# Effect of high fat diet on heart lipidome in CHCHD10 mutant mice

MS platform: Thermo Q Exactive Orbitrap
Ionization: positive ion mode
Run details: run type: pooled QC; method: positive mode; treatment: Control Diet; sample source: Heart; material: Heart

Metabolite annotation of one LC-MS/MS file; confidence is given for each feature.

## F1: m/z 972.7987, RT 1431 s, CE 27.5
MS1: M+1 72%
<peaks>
[67.0544,670] [C5H7+]
[79.0541,437] [C6H7+]
[81.0699,999] [C6H9+]
[83.0855,412] [C6H11+]
[91.0541,527] [C7H7+]
[93.0698,749] [C7H9+]
[95.0854,943] [C7H11+]
[105.0698,468] [C8H9+]
[107.0855,566] [C8H11+]
[109.1011,540] [C8H13+]
[119.0854,605] [C9H11+]
[121.1011,579] [C9H13+]
[131.0853,501] [C10H11+]
[133.1010,540] [C10H13+]
[135.1165,340] [C10H15+]
[145.1008,366] [C11H13+]
[339.2890,328] [C21H39O3+]
[627.5358,480]
</peaks>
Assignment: Ion formula C63H106NO6+; adduct and structure open. Class: Glycerolipids.

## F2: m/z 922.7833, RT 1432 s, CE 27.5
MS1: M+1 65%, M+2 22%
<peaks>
[67.0543,662] [C5H7+]
[69.0699,416] [C5H9+]
[81.0698,939] [C6H9+]
[83.0854,346] [C6H11+]
[91.0540,351] [C7H7+]
[93.0698,358] [C7H9+]
[95.0854,999] [C7H11+]
[97.1010,340] [C7H13+]
[107.0854,321] [C8H11+]
[109.1011,575] [C8H13+]
[119.0853,398] [C9H11+]
[121.1010,554] [C9H13+]
[133.1009,392] [C10H13+]
[135.1166,430] [C10H15+]
[203.1788,431] [C15H23+]
[337.2727,342] [C21H37O3+]
[339.2887,351] [C21H39O3+]
[601.5180,817] [C39H69O4+]
</peaks>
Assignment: [M+NH4]+ of TG 56:7, C59H100O6 (rule-based lipid annotation). Sum composition; the individual chains are not resolved.

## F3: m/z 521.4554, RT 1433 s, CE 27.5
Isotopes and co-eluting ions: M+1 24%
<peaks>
[55.0546,158] [C4H7+]
[57.0702,690] [C4H9+]
[67.0543,316] [C5H7+]
[69.0699,444] [C5H9+]
[71.0856,679] [C5H11+]
[81.0698,714] [C6H9+]
[83.0854,583] [C6H11+]
[85.1010,425] [C6H13+]
[95.0854,999] [C7H11+]
[97.1010,452] [C7H13+]
[109.1011,634] [C8H13+]
[111.1166,227] [C8H15+]
[121.1009,338] [C9H13+]
[123.1165,374] [C9H15+]
[135.1166,312] [C10H15+]
[137.1321,170] [C10H17+]
[211.2055,179] [C14H27O+]
[521.4558,785] [C33H61O4+ precursor]
</peaks>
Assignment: Ion formula C33H61O4+; adduct and structure open. Class: Glycerolipids.

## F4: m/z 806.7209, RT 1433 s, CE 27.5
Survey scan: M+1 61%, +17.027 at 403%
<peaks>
[57.0702,125] [C4H9+]
[67.0543,85] [C5H7+]
[69.0699,102] [C5H9+]
[71.0855,110] [C5H11+]
[81.0698,187] [C6H9+]
[83.0854,155] [C6H11+]
[95.0854,205] [C7H11+]
[97.1010,115] [C7H13+]
[109.1011,180] [C8H13+]
[121.1010,151] [C9H13+]
[123.1166,142] [C9H15+]
[135.1165,88] [C10H15+]
[184.0730,999]
[313.2729,124] [C19H37O3+]
[533.4564,128] [C34H61O4+]
[535.4709,271] [C34H63O4+]
[547.4712,91] [C35H63O4+]
[549.4852,89] [C35H65O4+]
</peaks>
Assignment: Level 3: TG 47:2 | C50H92O6 | [M+NH4]+.

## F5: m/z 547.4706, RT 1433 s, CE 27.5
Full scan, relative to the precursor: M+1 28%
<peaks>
[57.0702,295] [C4H9+]
[67.0543,556] [C5H7+]
[69.0699,656] [C5H9+]
[71.0855,262] [C5H11+]
[81.0698,999] [C6H9+]
[83.0854,755] [C6H11+]
[95.0854,942] [C7H11+]
[97.1011,589] [C7H13+]
[107.0854,244] [C8H11+]
[109.1010,517] [C8H13+]
[111.1166,224] [C8H15+]
[121.1010,669] [C9H13+]
[123.1166,378] [C9H15+]
[135.1165,503] [C10H15+]
[137.1322,229] [C10H17+]
[149.1322,258] [C11H17+]
[237.2208,290] [C16H29O+]
[547.4714,840] [C35H63O4+ precursor]
</peaks>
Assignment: Ion formula C35H63O4+; adduct and structure open. Class: Glycerolipids.

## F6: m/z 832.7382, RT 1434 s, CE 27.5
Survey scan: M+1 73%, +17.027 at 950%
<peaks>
[57.0702,222] [C4H9+]
[67.0544,220] [C5H7+]
[81.0698,450] [C6H9+]
[83.0854,299] [C6H11+]
[95.0854,427] [C7H11+]
[97.1011,253] [C7H13+]
[109.1010,529] [C8H13+]
[121.1009,269] [C9H13+]
[123.1167,279] [C9H15+]
[135.1164,223] [C10H15+]
[184.0729,387]
[264.2679,999] [C18H34N+]
[533.4559,239] [C34H61O4+]
[535.4714,228] [C34H63O4+]
[550.5544,304] [C36H72NO2+]
[559.4726,208] [C36H63O4+]
[561.4872,264] [C36H65O4+]
[577.5171,232] [C37H69O4+]
</peaks>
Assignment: Formula only (level 4): ion C52H98NO6+; adduct uncertain.

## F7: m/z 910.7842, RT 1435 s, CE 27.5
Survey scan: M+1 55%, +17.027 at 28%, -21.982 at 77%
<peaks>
[57.0702,244] [C4H9+]
[67.0544,485] [C5H7+]
[69.0700,393] [C5H9+]
[81.0699,877] [C6H9+]
[83.0854,407] [C6H11+]
[93.0698,385] [C7H9+]
[95.0854,999] [C7H11+]
[97.1012,275] [C7H13+]
[107.0855,285] [C8H11+]
[109.1011,700] [C8H13+]
[121.1010,540] [C9H13+]
[123.1165,334] [C9H15+]
[135.1165,369] [C10H15+]
[149.1324,297] [C11H17+]
[167.0704,255] [C9H11O3+]
[262.2517,361] [C18H32N+]
[264.2679,332] [C18H34N+]
[613.5197,426] [C40H69O4+]
</peaks>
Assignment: Ion formula C58H104NO6+; adduct and structure open. Class: Glycerolipids.

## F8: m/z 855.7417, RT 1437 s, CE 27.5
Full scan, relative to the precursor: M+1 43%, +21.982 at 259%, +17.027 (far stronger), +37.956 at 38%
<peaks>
[57.0702,374] [C4H9+]
[67.0543,380] [C5H7+]
[69.0699,456] [C5H9+]
[71.0855,449] [C5H11+]
[81.0698,846] [C6H9+]
[83.0854,520] [C6H11+]
[95.0854,999] [C7H11+]
[97.1010,606] [C7H13+]
[102.1275,525]
[109.1010,775] [C8H13+]
[121.1010,520] [C9H13+]
[123.1166,406] [C9H15+]
[135.1168,418] [C10H15+]
[261.2202,406] [C18H29O+]
[313.2734,387] [C19H37O3+]
[543.4755,299] [C36H63O3+]
[573.4903,325]
[599.5031,717] [C39H67O4+]
</peaks>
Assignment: C55H99O6+; most likely C55H98O6 as [M+H]+. No structure assigned. Class: Glycerolipids.

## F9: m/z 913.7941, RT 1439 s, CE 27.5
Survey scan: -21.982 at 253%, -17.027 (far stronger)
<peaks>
[59.0607,999] [C2H7N2+]
[60.0811,71] [C3H10N+]
[88.1119,72] [C5H14N+]
[95.0854,20]
</peaks>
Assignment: Ion formula C57H105N2O6+; adduct and structure open. This ion alone may not settle the call.

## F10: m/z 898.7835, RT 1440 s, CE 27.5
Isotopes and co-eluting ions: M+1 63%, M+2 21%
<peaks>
[67.0544,364] [C5H7+]
[69.0700,258] [C5H9+]
[81.0699,565] [C6H9+]
[83.0855,287] [C6H11+]
[93.0699,200] [C7H9+]
[95.0854,645] [C7H11+]
[97.1011,239] [C7H13+]
[107.0854,145] [C8H11+]
[109.1011,381] [C8H13+]
[121.1011,282] [C9H13+]
[123.1166,264] [C9H15+]
[135.1167,274] [C10H15+]
[149.1324,130] [C11H17+]
[163.1478,129] [C12H19+]
[263.2365,209] [C18H31O+]
[265.2516,149] [C18H33O+]
[599.5026,666] [C39H67O4+]
[601.5183,999] [C39H69O4+]
</peaks>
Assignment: Level 3: TG 54:5 | C57H100O6 | [M+NH4]+.

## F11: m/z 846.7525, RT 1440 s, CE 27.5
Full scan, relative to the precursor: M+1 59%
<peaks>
[57.0702,320] [C4H9+]
[67.0543,318] [C5H7+]
[69.0699,234] [C5H9+]
[71.0856,300] [C5H11+]
[81.0698,715] [C6H9+]
[83.0855,380] [C6H11+]
[85.1010,189] [C6H13+]
[95.0854,673] [C7H11+]
[97.1010,243] [C7H13+]
[109.1011,439] [C8H13+]
[121.1011,338] [C9H13+]
[123.1167,324] [C9H15+]
[135.1165,286] [C10H15+]
[547.4719,526] [C35H63O4+]
[549.4872,898] [C35H65O4+]
[573.4868,824] [C37H65O4+]
[575.5023,999] [C37H67O4+]
[601.5199,266] [C39H69O4+]
</peaks>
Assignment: Lipid: TG 50:3 (C53H96O6, [M+NH4]+).

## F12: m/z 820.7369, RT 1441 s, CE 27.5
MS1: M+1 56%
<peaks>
[57.0703,319] [C4H9+]
[67.0543,234] [C5H7+]
[69.0699,247] [C5H9+]
[71.0855,334] [C5H11+]
[81.0698,515] [C6H9+]
[83.0855,320] [C6H11+]
[85.1011,290] [C6H13+]
[95.0854,622] [C7H11+]
[97.1011,294] [C7H13+]
[109.1011,494] [C8H13+]
[121.1011,235] [C9H13+]
[123.1165,297] [C9H15+]
[211.2055,202] [C14H27O+]
[521.4550,364] [C33H61O4+]
[523.4712,647] [C33H63O4+]
[547.4720,999] [C35H63O4+]
[549.4867,813] [C35H65O4+]
[575.5025,762] [C37H67O4+]
</peaks>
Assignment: Level 3: TG 48:2 | C51H94O6 | [M+NH4]+.

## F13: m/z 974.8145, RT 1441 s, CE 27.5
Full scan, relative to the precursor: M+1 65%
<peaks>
[67.0544,607] [C5H7+]
[69.0699,408] [C5H9+]
[79.0541,359] [C6H7+]
[81.0699,931] [C6H9+]
[83.0855,422] [C6H11+]
[91.0541,414] [C7H7+]
[93.0698,544] [C7H9+]
[95.0854,999] [C7H11+]
[105.0698,366] [C8H9+]
[107.0854,383] [C8H11+]
[109.1011,515] [C8H13+]
[119.0854,410] [C9H11+]
[121.1009,563] [C9H13+]
[131.0854,355] [C10H11+]
[133.1011,360] [C10H13+]
[135.1166,402] [C10H15+]
[627.5328,343] [C41H71O4+]
[629.5487,283] [C41H73O4+]
</peaks>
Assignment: Ion formula probably C63H108NO6+.

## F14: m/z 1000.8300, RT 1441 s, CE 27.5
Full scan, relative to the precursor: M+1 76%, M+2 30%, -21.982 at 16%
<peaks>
[67.0544,772] [C5H7+]
[69.0700,451] [C5H9+]
[79.0542,477] [C6H7+]
[81.0699,999] [C6H9+]
[83.0854,412] [C6H11+]
[91.0541,594] [C7H7+]
[93.0698,652] [C7H9+]
[95.0854,961] [C7H11+]
[105.0697,458] [C8H9+]
[107.0853,421] [C8H11+]
[109.1011,514] [C8H13+]
[119.0854,595] [C9H11+]
[121.1009,611] [C9H13+]
[131.0854,471] [C10H11+]
[133.1010,484] [C10H13+]
[135.1166,387] [C10H15+]
[145.1010,374] [C11H13+]
[653.5475,347] [C43H73O4+]
</peaks>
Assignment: Ion formula C65H110NO6+; adduct and structure open. Class: Glycerolipids.

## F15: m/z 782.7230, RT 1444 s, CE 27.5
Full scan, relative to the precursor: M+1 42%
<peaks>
[57.0702,367] [C4H9+]
[69.0699,145] [C5H9+]
[71.0856,392] [C5H11+]
[81.0698,289] [C6H9+]
[83.0854,249] [C6H11+]
[85.1011,313] [C6H13+]
[95.0854,483] [C7H11+]
[97.1012,201] [C7H13+]
[109.1011,330] [C8H13+]
[111.1167,140] [C8H15+]
[123.1165,224] [C9H15+]
[137.1324,125] [C10H17+]
[184.0731,999]
[211.2051,170] [C14H27O+]
[239.2365,162] [C16H31O+]
[509.4558,983] [C32H61O4+]
[523.4714,786] [C33H63O4+]
[537.4869,759] [C34H65O4+]
</peaks>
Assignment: [M+NH4]+ of TG 45:0, C48H92O6 (rule-based lipid annotation). Sum composition; the individual chains are not resolved.

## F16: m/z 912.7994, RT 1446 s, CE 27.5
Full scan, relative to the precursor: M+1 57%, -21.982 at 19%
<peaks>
[67.0544,380] [C5H7+]
[69.0700,284] [C5H9+]
[81.0699,701] [C6H9+]
[83.0854,355] [C6H11+]
[93.0699,223] [C7H9+]
[95.0854,766] [C7H11+]
[97.1011,255] [C7H13+]
[107.0854,159] [C8H11+]
[109.1011,496] [C8H13+]
[121.1010,332] [C9H13+]
[123.1166,305] [C9H15+]
[135.1167,269] [C10H15+]
[149.1323,182] [C11H17+]
[263.2365,218] [C18H31O+]
[599.5020,469] [C39H67O4+]
[601.5179,222] [C39H69O4+]
[613.5175,244] [C40H69O4+]
[615.5340,999] [C40H71O4+]
</peaks>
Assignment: triacylglycerol; TG 55:5; C58H102O6; [M+NH4]+.

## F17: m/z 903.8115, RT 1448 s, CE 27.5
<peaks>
[67.0545,345] [C5H7+]
[69.0699,322] [C5H9+]
[74.0964,999] [C4H12N+]
[81.0699,568] [C6H9+]
[83.0855,332] [C6H11+]
[95.0854,660] [C7H11+]
[97.1012,253] [C7H13+]
[102.1276,616] [C6H16N+]
[109.1011,383] [C8H13+]
[121.1010,244] [C9H13+]
[135.1166,238] [C10H15+]
[599.4988,242] [C34H67N2O6+]
[602.5206,314]
[603.5261,603]
[604.5317,539]
[605.5408,264]
[621.4853,283]
[647.4999,420]
</peaks>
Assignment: Ion formula C56H107N2O6+; adduct and structure open. This ion alone may not settle the call.

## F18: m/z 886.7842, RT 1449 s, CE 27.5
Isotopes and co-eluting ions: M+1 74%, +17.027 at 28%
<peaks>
[57.0702,214] [C4H9+]
[67.0543,371] [C5H7+]
[69.0699,355] [C5H9+]
[81.0698,680] [C6H9+]
[83.0855,365] [C6H11+]
[95.0855,829] [C7H11+]
[97.1011,367] [C7H13+]
[109.1011,472] [C8H13+]
[121.1011,324] [C9H13+]
[123.1166,318] [C9H15+]
[135.1165,322] [C10H15+]
[149.1322,188] [C11H17+]
[263.2357,205] [C18H31O+]
[264.2675,335] [C18H34N+]
[265.2520,169] [C18H33O+]
[587.5024,783] [C38H67O4+]
[589.5181,999] [C38H69O4+]
[601.5192,553] [C39H69O4+]
</peaks>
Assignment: Ion formula C56H104NO6+; adduct and structure open. Class: Glycerolipids.

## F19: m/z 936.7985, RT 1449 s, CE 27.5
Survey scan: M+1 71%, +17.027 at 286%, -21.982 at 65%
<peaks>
[57.0702,431] [C4H9+]
[67.0544,406] [C5H7+]
[69.0699,381] [C5H9+]
[71.0856,402] [C5H11+]
[81.0699,721] [C6H9+]
[83.0854,489] [C6H11+]
[91.0541,284] [C7H7+]
[93.0698,337] [C7H9+]
[95.0855,949] [C7H11+]
[97.1011,463] [C7H13+]
[102.1276,999]
[103.1309,317]
[109.1012,556] [C8H13+]
[121.1010,380] [C9H13+]
[131.0853,278] [C10H11+]
[135.1167,297] [C10H15+]
[589.5175,270] [C38H69O4+]
[591.5344,898] [C38H71O4+]
</peaks>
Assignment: Ion formula C60H106NO6+; adduct and structure open. Class: Glycerolipids.

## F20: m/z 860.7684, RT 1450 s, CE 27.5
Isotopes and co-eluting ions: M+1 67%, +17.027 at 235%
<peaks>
[57.0703,359] [C4H9+]
[67.0544,394] [C5H7+]
[69.0700,333] [C5H9+]
[81.0698,836] [C6H9+]
[83.0854,542] [C6H11+]
[85.1010,306] [C6H13+]
[95.0854,999] [C7H11+]
[97.1011,463] [C7H13+]
[109.1011,632] [C8H13+]
[121.1012,384] [C9H13+]
[123.1167,384] [C9H15+]
[135.1167,321] [C10H15+]
[264.2682,483] [C18H34N+]
[561.4862,659] [C36H65O4+]
[563.5020,908] [C36H67O4+]
[575.5033,650] [C37H67O4+]
[587.5023,645] [C38H67O4+]
[589.5195,325] [C38H69O4+]
</peaks>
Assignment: Ion formula C54H102NO6+; adduct and structure open. Class: Glycerolipids.

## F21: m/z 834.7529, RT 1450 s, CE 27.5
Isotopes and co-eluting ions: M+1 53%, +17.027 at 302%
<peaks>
[57.0703,208] [C4H9+]
[67.0544,176] [C5H7+]
[69.0700,188] [C5H9+]
[71.0856,235] [C5H11+]
[81.0698,316] [C6H9+]
[83.0854,256] [C6H11+]
[95.0854,406] [C7H11+]
[97.1011,180] [C7H13+]
[109.1011,280] [C8H13+]
[123.1167,208] [C9H15+]
[135.1167,170] [C10H15+]
[184.0731,999]
[535.4695,216] [C34H63O4+]
[537.4872,250] [C34H65O4+]
[549.4883,205] [C35H65O4+]
[561.4865,523] [C36H65O4+]
[563.5034,290] [C36H67O4+]
[575.5024,280] [C37H67O4+]
</peaks>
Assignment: triacylglycerol; TG 49:2; C52H96O6; [M+NH4]+.

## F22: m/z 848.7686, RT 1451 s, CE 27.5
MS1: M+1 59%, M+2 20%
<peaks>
[57.0702,231] [C4H9+]
[67.0543,192] [C5H7+]
[69.0700,275] [C5H9+]
[71.0855,251] [C5H11+]
[81.0699,369] [C6H9+]
[83.0854,425] [C6H11+]
[85.1011,187] [C6H13+]
[95.0854,539] [C7H11+]
[97.1011,304] [C7H13+]
[109.1011,328] [C8H13+]
[111.1167,154] [C8H15+]
[121.1010,252] [C9H13+]
[123.1167,198] [C9H15+]
[135.1167,251] [C10H15+]
[265.2520,201] [C18H33O+]
[549.4868,999] [C35H65O4+]
[575.5023,710] [C37H67O4+]
[577.5178,701] [C37H69O4+]
</peaks>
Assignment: Level 3: TG 50:2 | C53H98O6 | [M+NH4]+. Only the total of carbons and double bonds is known.

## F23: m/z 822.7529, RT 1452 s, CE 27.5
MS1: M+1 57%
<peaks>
[57.0702,233] [C4H9+]
[67.0544,99] [C5H7+]
[69.0700,130] [C5H9+]
[71.0856,250] [C5H11+]
[81.0699,230] [C6H9+]
[83.0854,205] [C6H11+]
[85.1011,161] [C6H13+]
[95.0855,331] [C7H11+]
[97.1011,155] [C7H13+]
[109.1011,215] [C8H13+]
[111.1167,87] [C8H15+]
[123.1166,131] [C9H15+]
[211.2056,89] [C14H27O+]
[239.2363,163] [C16H31O+]
[523.4717,321] [C33H63O4+]
[549.4869,999] [C35H65O4+]
[551.5027,302] [C35H67O4+]
[577.5182,299] [C37H69O4+]
</peaks>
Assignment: Level 3: TG 48:1 | C51H96O6 | [M+NH4]+. Only the total of carbons and double bonds is known.

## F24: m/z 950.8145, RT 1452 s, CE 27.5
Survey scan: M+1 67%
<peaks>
[67.0544,665] [C5H7+]
[69.0700,548] [C5H9+]
[81.0698,962] [C6H9+]
[83.0854,527] [C6H11+]
[91.0541,316] [C7H7+]
[93.0699,424] [C7H9+]
[95.0854,999] [C7H11+]
[97.1011,487] [C7H13+]
[107.0855,363] [C8H11+]
[109.1011,504] [C8H13+]
[119.0855,325] [C9H11+]
[121.1011,622] [C9H13+]
[123.1166,298] [C9H15+]
[133.1011,359] [C10H13+]
[135.1165,473] [C10H15+]
[339.2894,304] [C21H39O3+]
[603.5333,667] [C39H71O4+]
[651.5339,528] [C43H71O4+]
</peaks>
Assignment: Lipid: TG 58:7 (C61H104O6, [M+NH4]+).

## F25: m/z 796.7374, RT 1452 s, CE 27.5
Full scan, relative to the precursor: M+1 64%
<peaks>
[57.0702,242] [C4H9+]
[67.0543,50] [C5H7+]
[69.0700,63] [C5H9+]
[71.0856,272] [C5H11+]
[81.0698,161] [C6H9+]
[83.0855,144] [C6H11+]
[85.1011,174] [C6H13+]
[95.0854,284] [C7H11+]
[97.1011,113] [C7H13+]
[109.1011,181] [C8H13+]
[111.1167,62] [C8H15+]
[123.1167,104] [C9H15+]
[137.1323,69] [C10H17+]
[197.0808,51] [C10H13O4+]
[211.2050,133] [C14H27O+]
[239.2365,167] [C16H31O+]
[523.4713,999] [C33H63O4+]
[551.5026,463] [C35H67O4+]
</peaks>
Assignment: Level 3: TG 46:0 | C49H94O6 | [M+NH4]+.

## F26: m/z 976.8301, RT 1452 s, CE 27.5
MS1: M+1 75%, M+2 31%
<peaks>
[67.0544,668] [C5H7+]
[69.0700,421] [C5H9+]
[79.0542,320] [C6H7+]
[81.0698,999] [C6H9+]
[83.0854,388] [C6H11+]
[91.0541,302] [C7H7+]
[93.0698,521] [C7H9+]
[95.0854,956] [C7H11+]
[97.1011,394] [C7H13+]
[105.0698,310] [C8H9+]
[107.0853,358] [C8H11+]
[109.1011,578] [C8H13+]
[119.0855,320] [C9H11+]
[121.1010,582] [C9H13+]
[123.1166,320] [C9H15+]
[131.0851,360] [C10H11+]
[133.1013,331] [C10H13+]
[135.1167,441] [C10H15+]
</peaks>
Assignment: Ion formula C63H110NO6+; adduct and structure open. Class: Glycerolipids.

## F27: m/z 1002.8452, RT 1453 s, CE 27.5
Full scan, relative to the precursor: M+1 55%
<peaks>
[67.0543,610] [C5H7+]
[69.0700,382] [C5H9+]
[79.0543,329] [C6H7+]
[81.0699,999] [C6H9+]
[83.0855,438] [C6H11+]
[91.0542,449] [C7H7+]
[93.0698,522] [C7H9+]
[95.0854,932] [C7H11+]
[97.1012,299] [C7H13+]
[105.0698,400] [C8H9+]
[107.0854,377] [C8H11+]
[109.1011,555] [C8H13+]
[119.0854,392] [C9H11+]
[121.1009,584] [C9H13+]
[131.0854,397] [C10H11+]
[133.1010,403] [C10H13+]
[135.1166,396] [C10H15+]
[653.5494,372] [C43H73O4+]
</peaks>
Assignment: [M+NH4]+ of TG 62:9, C65H108O6 (rule-based lipid annotation). Only the total of carbons and double bonds is known.

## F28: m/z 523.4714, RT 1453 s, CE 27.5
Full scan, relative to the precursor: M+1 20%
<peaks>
[57.0702,999] [C4H9+]
[67.0543,217] [C5H7+]
[69.0699,300] [C5H9+]
[71.0856,983] [C5H11+]
[81.0698,462] [C6H9+]
[83.0854,349] [C6H11+]
[85.1011,705] [C6H13+]
[95.0854,891] [C7H11+]
[97.1011,274] [C7H13+]
[99.1168,101] [C7H15+]
[109.1010,559] [C8H13+]
[111.1167,143] [C8H15+]
[123.1166,324] [C9H15+]
[125.1323,57] [C9H17+]
[137.1323,149] [C10H17+]
[211.2053,217] [C14H27O+]
[239.2369,117] [C16H31O+]
[523.4711,818] [C33H63O4+ precursor]
</peaks>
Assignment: Ion formula C33H63O4+; adduct and structure open. Class: Glycerolipids.

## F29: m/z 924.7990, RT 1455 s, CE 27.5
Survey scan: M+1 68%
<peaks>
[57.0702,426] [C4H9+]
[67.0544,568] [C5H7+]
[69.0700,402] [C5H9+]
[71.0856,399] [C5H11+]
[81.0699,756] [C6H9+]
[83.0854,496] [C6H11+]
[91.0540,317] [C7H7+]
[93.0699,330] [C7H9+]
[95.0854,999] [C7H11+]
[97.1010,341] [C7H13+]
[109.1011,617] [C8H13+]
[121.1010,524] [C9H13+]
[133.1010,367] [C10H13+]
[135.1167,321] [C10H15+]
[203.1791,329] [C15H23+]
[339.2897,357] [C21H39O3+]
[577.5183,910] [C37H69O4+]
[603.5334,438] [C39H71O4+]
</peaks>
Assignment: triacylglycerol; TG 56:6; C59H102O6; [M+NH4]+.
